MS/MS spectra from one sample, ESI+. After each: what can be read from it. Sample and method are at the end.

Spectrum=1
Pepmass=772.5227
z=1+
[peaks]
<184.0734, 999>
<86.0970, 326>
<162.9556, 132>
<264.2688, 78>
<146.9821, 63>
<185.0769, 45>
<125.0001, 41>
No confident match or formula. tR 6.7 min.

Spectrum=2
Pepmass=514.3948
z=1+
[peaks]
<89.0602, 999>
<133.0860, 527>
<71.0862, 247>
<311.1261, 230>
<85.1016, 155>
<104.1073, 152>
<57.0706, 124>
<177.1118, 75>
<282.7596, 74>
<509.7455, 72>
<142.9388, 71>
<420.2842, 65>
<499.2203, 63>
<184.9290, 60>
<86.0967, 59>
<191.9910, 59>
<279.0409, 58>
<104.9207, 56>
Ion C25H56NO9+, likely [M+NH4]+ of C25H52O9; structure open. Class: Organooxygen compounds. tR 5.1 min.
Ranked candidates for C25H52O9 [M+NH4]+: CCCCCCCCCOCCOCCOCCOCCOCCOCCOCCOCCO: 0.46 | CC(C)CCCCCCOCCOCCOCCOCCOCCOCCOCCOCCO (in silico): 0.03 | not listed: 0.51

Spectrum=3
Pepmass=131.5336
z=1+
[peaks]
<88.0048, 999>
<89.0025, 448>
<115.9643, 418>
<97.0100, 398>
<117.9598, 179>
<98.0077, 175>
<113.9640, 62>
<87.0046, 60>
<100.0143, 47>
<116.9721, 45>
No confident match or formula. tR 8.3 min.

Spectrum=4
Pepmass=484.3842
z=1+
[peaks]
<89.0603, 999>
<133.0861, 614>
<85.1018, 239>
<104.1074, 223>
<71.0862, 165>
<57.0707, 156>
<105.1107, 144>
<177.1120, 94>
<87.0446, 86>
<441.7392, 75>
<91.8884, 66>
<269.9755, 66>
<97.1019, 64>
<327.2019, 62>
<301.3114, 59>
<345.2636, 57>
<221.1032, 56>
Fragment formulas: 177.1120 C8H17O4+, 133.0861 C6H13O3+, 89.0603 C4H9O2+, 85.1018 C6H13+, 71.0862 C5H11+, 57.0707 C4H9+. Composition C24H54NO8+; not identified further. Class: Organooxygen compounds. tR 5.4 min.

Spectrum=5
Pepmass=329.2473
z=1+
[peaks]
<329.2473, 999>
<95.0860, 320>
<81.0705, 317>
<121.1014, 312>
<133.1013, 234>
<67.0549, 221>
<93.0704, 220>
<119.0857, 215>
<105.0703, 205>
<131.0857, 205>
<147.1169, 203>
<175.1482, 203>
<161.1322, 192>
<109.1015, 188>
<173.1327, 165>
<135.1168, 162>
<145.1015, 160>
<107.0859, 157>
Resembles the [M+H]+ spectrum of 6-pentadeca-1,3,6,9-tetraenyloxan-2-one (CCCCCC=CCC=CCC=CC=CC1CCCC(=O)O1, m/z 303.2319); the precursor differs by +C2H2. Ion C22H33O2+, neutral C22H32O2. Reads as C2H2 more (two carbons and a double bond). Treat the relationship as a lead only. tR 6.5 min.

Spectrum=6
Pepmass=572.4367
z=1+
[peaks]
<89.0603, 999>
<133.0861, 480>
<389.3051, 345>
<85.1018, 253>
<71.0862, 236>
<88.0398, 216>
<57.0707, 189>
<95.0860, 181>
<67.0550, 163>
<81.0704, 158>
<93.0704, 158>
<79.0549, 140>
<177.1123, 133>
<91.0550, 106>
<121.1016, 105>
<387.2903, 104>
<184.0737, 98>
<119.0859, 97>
Fragment formulas: 133.0861 C6H13O3+, 89.0603 C4H9O2+, 85.1018 C6H13+, 71.0862 C5H11+. Composition C28H62NO10+; not identified further. Class: Organooxygen compounds. tR 5.4 min.

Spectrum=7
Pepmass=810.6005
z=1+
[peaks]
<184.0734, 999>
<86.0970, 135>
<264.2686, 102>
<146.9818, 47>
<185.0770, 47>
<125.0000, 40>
[M+H]+ of PC 38:4, C46H84NO8P. tR 8.2 min.

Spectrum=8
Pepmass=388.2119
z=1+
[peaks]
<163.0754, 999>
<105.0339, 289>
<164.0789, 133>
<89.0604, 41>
Fragments: 163.0754 C10H11O2+, 105.0339 C7H5O+. Ion C22H30NO5+, likely [M+NH4]+ of C22H26O5; structure open. tR 5.6 min.

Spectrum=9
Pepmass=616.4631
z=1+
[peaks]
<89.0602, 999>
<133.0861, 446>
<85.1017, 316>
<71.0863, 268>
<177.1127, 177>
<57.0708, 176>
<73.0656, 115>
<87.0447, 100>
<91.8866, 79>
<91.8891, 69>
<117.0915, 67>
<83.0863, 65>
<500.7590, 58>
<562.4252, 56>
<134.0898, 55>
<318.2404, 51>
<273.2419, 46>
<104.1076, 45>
Ion C30H66NO11+, likely [M+NH4]+ of C30H62O11; structure open. Class: Organooxygen compounds. tR 5.3 min.
Ranked candidates for C30H62O11 [M+NH4]+: CCCCCCCCCCOCCOCCOCCOCCOCCOCCOCCOCCOCCOCCO: 0.46 | not listed: 0.54

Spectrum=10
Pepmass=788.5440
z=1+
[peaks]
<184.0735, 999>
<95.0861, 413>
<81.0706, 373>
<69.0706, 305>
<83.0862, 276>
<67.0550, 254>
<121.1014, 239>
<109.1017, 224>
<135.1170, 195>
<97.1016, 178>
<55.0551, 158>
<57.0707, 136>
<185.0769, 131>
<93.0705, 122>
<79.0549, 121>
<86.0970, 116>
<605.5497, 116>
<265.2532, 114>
Ion C42H79NO10P+, likely [M+H]+ of C42H78NO10P; structure open. tR 8.4 min.

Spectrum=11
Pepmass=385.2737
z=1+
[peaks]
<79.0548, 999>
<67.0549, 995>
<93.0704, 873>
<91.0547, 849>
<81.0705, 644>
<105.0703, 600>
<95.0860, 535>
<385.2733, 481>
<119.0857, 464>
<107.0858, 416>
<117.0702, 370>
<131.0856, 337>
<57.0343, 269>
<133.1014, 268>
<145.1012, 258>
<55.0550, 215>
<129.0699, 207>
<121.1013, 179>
Composition C25H37O3+; not identified further. tR 5.0 min.

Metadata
Organism: Homo sapiens
Instrument: Q Exactive
Study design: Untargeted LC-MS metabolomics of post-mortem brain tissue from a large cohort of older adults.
Sample: material: brain tissue
Data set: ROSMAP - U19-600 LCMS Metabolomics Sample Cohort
Keywords: brain
Accession: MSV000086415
